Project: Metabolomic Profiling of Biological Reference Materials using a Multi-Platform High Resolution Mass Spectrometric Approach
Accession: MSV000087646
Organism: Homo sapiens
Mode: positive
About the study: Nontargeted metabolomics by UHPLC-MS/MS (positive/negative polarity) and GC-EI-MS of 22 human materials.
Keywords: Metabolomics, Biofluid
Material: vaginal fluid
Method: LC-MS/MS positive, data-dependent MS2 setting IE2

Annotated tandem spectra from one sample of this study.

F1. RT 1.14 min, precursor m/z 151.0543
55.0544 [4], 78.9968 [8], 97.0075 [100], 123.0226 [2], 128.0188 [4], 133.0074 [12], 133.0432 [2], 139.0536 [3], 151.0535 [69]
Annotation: No confident match or formula.

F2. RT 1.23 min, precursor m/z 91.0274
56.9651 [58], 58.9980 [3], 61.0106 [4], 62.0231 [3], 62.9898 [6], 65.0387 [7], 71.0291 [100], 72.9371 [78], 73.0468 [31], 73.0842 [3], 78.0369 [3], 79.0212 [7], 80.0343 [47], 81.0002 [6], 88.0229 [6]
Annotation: Unknown.

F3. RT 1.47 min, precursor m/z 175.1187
60.0558 [48], 70.0651 [42] [C4H8N+], 72.0807 [3] [C4H10N+], 84.0807 [1], 112.0868 [4] [C5H10N3+ (loss of CH5NO2)], 114.1023 [1] [C5H12N3+ (loss of CH3NO2)], 115.0864 [1] [C5H11N2O+ (loss of CH4N2O)], 116.0704 [48] [C5H10NO2+ (*CCCC(N)C(=O)O)], 130.0973 [16] [C5H12N3O+ (loss of CH3NO)], 157.1082 [4] [C6H13N4O+ (loss of H2O)], 158.0922 [19] [C6H12N3O2+ (loss of NH3)], 175.1187 [100] [C6H15N4O2+ precursor]
Annotation: Putatively Arginine (C6H14N4O2, [M+H]+): N=C(N)NCCCC(N)C(=O)O. Class: Organic acids and derivatives > Carboxylic acids and derivatives.

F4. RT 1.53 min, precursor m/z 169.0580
124.0368 [6] [C4H7NNaO2+ (loss of CH3NO)], 151.0477 [100] [C5H8N2NaO2+ (loss of H2O)], 152.0317 [46] [C5H7NNaO3+ (loss of NH3)], 169.0589 [15] [C5H10N2NaO3+ precursor]
Annotation: Glutamine, NC(=O)CCC(N)C(=O)O; C5H10N2O3, [M+Na]+. No standard was run. Class: Carboxylic acids and derivatives.
Candidates for C5H10N2O3 [M+Na]+, with the chance of each: Glutamine, NC(=O)CCC(N)C(=O)O, p=0.94 | not listed, p=0.06

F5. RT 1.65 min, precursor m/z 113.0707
68.0495 [2], 70.0651 [100] [C4H8N+ (loss of HNCO)], 86.0599 [6] [C4H8NO+ (loss of HCN)], 96.0634 [12], 113.0708 [19] [C5H9N2O+ precursor]
Annotation: Ion formula C5H9N2O+; adduct and structure open. May be an in-source fragment.

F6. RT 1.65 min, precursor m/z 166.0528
56.0498 [24] [C3H6N+], 74.0236 [100] [C2H4NO2+ (loss of C3H8OS)], 74.0600 [2] [C3H8NO+ (loss of C2H4O2S)], 75.0263 [22], 102.0549 [18] [C4H8NO2+ (*CCC(N)C(=O)O)], 149.0266 [18] [C5H9O3S+ (loss of NH3)], 166.0531 [17] [C5H12NO3S+ precursor]
Annotation: Methionine sulfoxide, C5H11NO3S, [M+H]+, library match (level 2). SMILES CS(=O)CCC(N)C(=O)O. Belongs to Organic acids and derivatives > Carboxylic acids and derivatives.

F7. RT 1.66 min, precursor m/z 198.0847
61.0399 [1], 85.0283 [2], 126.0549 [1], 137.0684 [2] [C5H10N2NaO+ (loss of CH3NO2)], 138.0525 [36] [C5H9NNaO2+ (loss of CH4N2O)], 152.0375 [2], 153.0633 [41] [C5H10N2NaO2+ (loss of CH3NO)], 155.0789 [14] [C5H12N2NaO2+ (loss of HNCO)], 155.9961 [1], 164.0317 [1], 180.0740 [2] [C6H11N3NaO2+ (loss of H2O)], 181.0582 [29] [C6H10N2NaO3+ (loss of NH3)], 198.0847 [100] [C6H13N3NaO3+ precursor]
Annotation: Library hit: Citrulline; C6H13N3O3; [M+Na]+; NC(=O)NCCCC(N)C(=O)O. Isomers are not excluded. Belongs to Organic acids and derivatives / Carboxylic acids and derivatives.

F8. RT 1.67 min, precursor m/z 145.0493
53.0389 [8] [C4H5+ (loss of C2H4O4)], 55.0182 [7] [C3H3O+ (loss of C3H6O3)], 57.0338 [10] [C3H5O+ (loss of C3H4O3)], 60.0448 [3], 61.0286 [9] [C2H5O2+ (loss of C4H4O2)], 69.0335 [26] [C4H5O+ (loss of C2H4O3)], 71.0127 [7] [C3H3O2+ (loss of C3H6O2)], 71.0492 [33] [C4H7O+ (loss of C2H2O3)], 72.0682 [2], 73.0284 [3] [C3H5O2+ (loss of C3H4O2)], 81.0335 [15] [C5H5O+ (loss of CH2O2 + H2O)], 83.0127 [26], 84.9598 [6], 85.0283 [60] [C4H5O2+ (loss of C2H4O2)], 86.0316 [13], 97.0284 [22] [C5H5O2+ (loss of CH4O2)], 99.0440 [100] [C5H7O2+ (loss of CH2O2)], 100.0758 [2], 101.0232 [11] [C4H5O3+ (loss of C2H4O)], 109.0283 [9], 115.0392 [3] [C5H7O3+ (loss of CH2O)], 127.0389 [39] [C6H7O3+ (loss of H2O)], 145.0495 [42] [C6H9O4+ precursor]
Annotation: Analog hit: Monomethyl glutaric acid | COC(=O)CCCC(=O)O | [M+H-H2O]+ | delta +15.9949 | +O. That gives C6H9O4+. Probably an extra oxygen (hydroxylated or oxidized form); the site is not known. The scaffold is a hypothesis.

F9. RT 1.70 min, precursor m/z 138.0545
56.0498 [17] [C3H6N+ (loss of C4H2O2)], 58.0654 [2], 68.0496 [2], 69.0336 [29] [C4H5O+ (loss of C3H3NO)], 82.0651 [10] [C5H8N+ (loss of C2O2)], 95.0683 [3], 96.0443 [88] [C5H6NO+ (loss of C2H2O)], 97.0283 [7] [C5H5O2+ (loss of C2H3N)], 110.0599 [7] [C6H8NO+ (loss of CO)], 121.0318 [14], 138.0551 [100] [C7H8NO2+ precursor]
Annotation: Ion formula C7H8NO2+; adduct and structure open. May be an in-source fragment.

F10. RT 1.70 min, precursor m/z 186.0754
56.0498 [5] [C3H6N+], 60.0446 [4] [C2H6NO+], 81.0335 [2], 83.0604 [4], 84.0443 [4], 96.0443 [8] [C5H6NO+ (loss of C3H6O3)], 97.0283 [5] [C5H5O2+ (loss of C3H7NO2)], 98.0600 [11] [C5H8NO+ (loss of C3H4O3)], 109.0284 [4] [C6H5O2+ (loss of C2H7NO2)], 114.0549 [3], 122.0599 [2], 124.0392 [2], 126.0549 [32] [C6H8NO2+ (loss of C2H4O2)], 127.0388 [6] [C6H7O3+ (loss of C2H5NO)], 138.0549 [100] [C7H8NO2+ (loss of CH4O2)], 140.0705 [4] [C7H10NO2+ (loss of CH2O2)], 144.0654 [51] [C6H10NO3+ (loss of C2H2O)], 168.0654 [26] [C8H10NO3+ (loss of H2O)], 186.0755 [44] [C8H12NO4+ precursor]
Annotation: Ion formula C8H12NO4+; adduct and structure open. Class: Organooxygen compounds.

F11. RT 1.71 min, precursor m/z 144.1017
53.0390 [2], 55.0181 [3], 56.0497 [4] [C3H6N+ (loss of C4H8O2)], 57.0337 [5] [C3H5O+ (loss of C4H9NO)], 58.0653 [35] [C3H8N+ (loss of C4H6O2)], 59.0732 [17], 60.0446 [24] [C2H6NO+ (loss of C5H8O)], 69.0336 [6] [C4H5O+ (loss of C3H9NO)], 70.0652 [5] [C4H8N+ (loss of C3H6O2)], 71.0492 [5] [C4H7O+ (loss of C3H7NO)], 72.0443 [6] [C3H6NO+ (loss of C4H8O)], 80.0492 [3], 81.0335 [5] [C5H5O+ (loss of C2H9NO)], 83.0126 [3], 83.0490 [4] [C5H7O+ (loss of C2H7NO)], 84.0443 [8] [C4H6NO+ (loss of C3H8O)], 85.0283 [91] [C4H5O2+ (loss of C3H9N)], 96.0443 [4] [C5H6NO+ (loss of C2H8O)], 97.0283 [11], 98.0237 [4], 98.0600 [28] [C5H8NO+ (loss of C2H6O)], 99.0439 [15] [C5H7O2+ (loss of C2H7N)], 100.0396 [2], 101.0232 [3], 102.0550 [4] [C4H8NO2+ (loss of C3H6)], 109.0284 [7], 116.0704 [2], 126.0548 [28], 144.1017 [100] [C7H14NO2+ precursor]
Annotation: Ion formula C7H14NO2+; adduct and structure open.
Candidates for C7H14NO2 [M]+, with the chance of each: 4-(trimethylammonio)but-2-enoate, C[N+](C)(C)CC=CC(=O)O, p=0.46 | not listed, p=0.54

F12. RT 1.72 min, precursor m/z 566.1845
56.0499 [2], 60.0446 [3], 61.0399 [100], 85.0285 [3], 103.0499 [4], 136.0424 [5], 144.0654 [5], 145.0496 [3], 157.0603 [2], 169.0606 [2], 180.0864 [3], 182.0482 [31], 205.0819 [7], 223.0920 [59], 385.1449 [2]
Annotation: Unknown.

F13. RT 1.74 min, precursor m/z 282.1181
56.0497 [3], 74.0600 [9] [C3H8NO+], 85.0286 [3], 86.0597 [4] [C4H8NO+], 97.0282 [16] [C5H5O2+], 98.0600 [6] [C5H8NO+], 101.0471 [3], 102.0547 [15] [C4H8NO2+], 103.0388 [3], 120.0654 [33] [C4H10NO3+], 127.0387 [6] [C6H7O3+], 130.0499 [5] [C5H8NO3+], 132.0654 [8] [C5H10NO3+], 143.0579 [4], 144.0655 [43] [C6H10NO3+], 145.0501 [3], 156.0648 [8] [C7H10NO3+], 168.0426 [3], 170.0812 [5] [C8H12NO3+], 186.0762 [32] [C8H12NO4+ (loss of C2H8O4)], 198.0757 [7] [C9H12NO4+ (loss of CH8O4)], 200.0912 [8] [C9H14NO4+ (loss of CH6O4)], 202.0704 [5] [C8H12NO5+ (loss of C2H8O3)], 216.0869 [8] [C9H14NO5+ (loss of CH6O3)], 218.1026 [6] [C9H16NO5+ (loss of CH2O2 + H2O)], 228.0860 [11] [C10H14NO5+ (loss of 3 H2O)], 246.0968 [98] [C10H16NO6+ (loss of 2 H2O)], 246.1224 [4], 264.1074 [100] [C10H18NO7+ (loss of H2O)], 282.1190 [7] [C10H20NO8+ precursor]
Annotation: Likely formula C10H19NO8 ([M+H]+, ion C10H20NO8+).
Candidates for C10H19NO8 [M+H]+, with the chance of each: CC(O)C(NCC1(O)OCC(O)C(O)C1O)C(=O)O, p=0.09 | CC(O)C(NCC(=O)C(O)C(O)C(O)CO)C(=O)O, p=0.06 | CC(O)C(NC(C=O)C(O)C(O)C(O)CO)C(=O)O (in silico), p=0.06 | N-(1-Deoxy-1-fructosyl)threonine, CC(O)C(NCC1(O)OC(CO)C(O)C1O)C(=O)O, p=0.04 | not listed, p=0.75

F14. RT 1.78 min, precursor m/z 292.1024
60.0446 [12] [C2H6NO+], 84.0443 [13] [C4H6NO+], 85.0283 [8] [C4H5O2+], 97.0284 [23] [C5H5O2+], 102.0547 [9] [C4H8NO2+], 103.0389 [14] [C4H7O3+], 110.0598 [6] [C6H8NO+], 112.0390 [15] [C5H6NO2+], 114.0551 [7] [C5H8NO2+], 121.0282 [20] [C7H5O2+], 123.0440 [10] [C7H7O2+], 126.0550 [10] [C6H8NO2+], 127.0390 [10] [C6H7O3+], 130.0498 [25] [C5H8NO3+], 142.0496 [10] [C6H8NO3+], 148.0602 [26] [C5H10NO4+], 150.0546 [9] [C8H8NO2+], 154.0496 [13] [C7H8NO3+], 160.0604 [15] [C6H10NO4+], 167.0336 [30] [C8H7O4+], 168.0651 [6] [C8H10NO3+], 172.0600 [13] [C7H10NO4+], 178.0494 [6] [C9H8NO3+], 179.0340 [11] [C9H7O4+], 196.0602 [16] [C9H10NO4+ (loss of C2H8O4)], 197.0440 [18] [C9H9O5+ (loss of C2H9NO3)], 208.0602 [9] [C10H10NO4+ (loss of CH8O4)], 214.0705 [19] [C9H12NO5+ (loss of C2H6O3)], 226.0706 [45] [C10H12NO5+ (loss of CH6O3)], 228.0862 [7] [C10H14NO5+ (loss of CH2O2 + H2O)], 232.0810 [25] [C9H14NO6+ (loss of C2H4O2)], 246.0965 [20] [C10H16NO6+ (loss of CH2O2)], 250.0912 [9] [C9H16NO7+ (loss of C2H2O)], 256.0811 [11] [C11H14NO6+ (loss of 2 H2O)], 274.0916 [75] [C11H16NO7+ (loss of H2O)], 292.1026 [100] [C11H18NO8+ precursor]
Annotation: Ion formula C11H18NO8+; adduct and structure open.

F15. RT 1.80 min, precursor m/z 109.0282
53.0389 [29] [C4H5+ (loss of C2O2)], 55.0181 [18] [C3H3O+ (loss of C3H2O)], 81.0334 [95] [C5H5O+ (loss of CO)], 109.0283 [100] [C6H5O2+ precursor]
Annotation: Ion formula C6H5O2+; adduct and structure open.

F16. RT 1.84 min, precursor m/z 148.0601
56.0497 [6] [C3H6N+ (loss of C2H4O4)], 60.0447 [6] [C2H6NO+ (loss of C3H4O3)], 84.0443 [100] [C4H6NO+ (loss of CH2O2 + H2O)], 84.0807 [4], 85.0282 [2], 85.0646 [8], 85.0840 [10], 88.0392 [17] [C3H6NO2+ (loss of C2H4O2)], 92.0798 [2], 102.0549 [40] [C4H8NO2+ (loss of CH2O2)], 102.0914 [4], 106.0497 [11] [C3H8NO3+ (loss of C2H2O)], 120.0321 [49], 130.0497 [33] [C5H8NO3+ (loss of H2O)], 130.0854 [3], 131.0896 [7], 148.0608 [8] [C5H10NO4+ precursor]
Annotation: Ion formula C5H10NO4+; adduct and structure open. Possibly an in-source product of F14.

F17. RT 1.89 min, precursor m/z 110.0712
53.0389 [3] [C4H5+ (loss of CH3N3)], 54.0422 [5], 55.0180 [1], 56.0215 [1], 56.0497 [5] [C3H6N+ (loss of C2H2N2)], 65.0386 [1], 67.0417 [3], 67.0543 [1], 80.0493 [2], 81.0335 [3], 81.0446 [4] [C4H5N2+ (loss of CH3N)], 82.0367 [13], 82.0524 [2], 82.0650 [14], 83.0602 [47] [C4H7N2+ (loss of HCN)], 93.0446 [32] [C5H5N2+ (loss of NH3)], 95.0601 [1], 105.0029 [1], 110.0711 [100] [C5H8N3+ precursor]
Annotation: Likely formula C5H7N3 ([M+H]+, ion C5H8N3+).
Candidates for C5H7N3 [M+H]+, with the chance of each: 2-(1H-imidazol-5-yl)ethenamine, NC=Cc1cnc[nH]1, p=0.06 | 3,4-diaminopyridine, N=c1cc[nH]cc1N, p=0.04 | not listed, p=0.90

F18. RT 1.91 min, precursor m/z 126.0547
53.0389 [4], 55.0545 [2], 56.0497 [4], 70.0653 [4] [C4H8N+ (loss of C2O2)], 80.0493 [10] [C5H6N+ (loss of CH2O2)], 81.0333 [6] [C5H5O+ (loss of CH3NO)], 84.0443 [100] [C4H6NO+ (loss of C2H2O)], 96.0443 [23] [C5H6NO+ (loss of CH2O)], 98.0599 [12] [C5H8NO+ (loss of CO)], 108.0111 [4], 108.0443 [4], 109.0284 [5] [C6H5O2+ (loss of NH3)], 126.0549 [26] [C6H8NO2+ precursor]
Annotation: Ion formula C6H8NO2+; adduct and structure open. May be an in-source fragment.
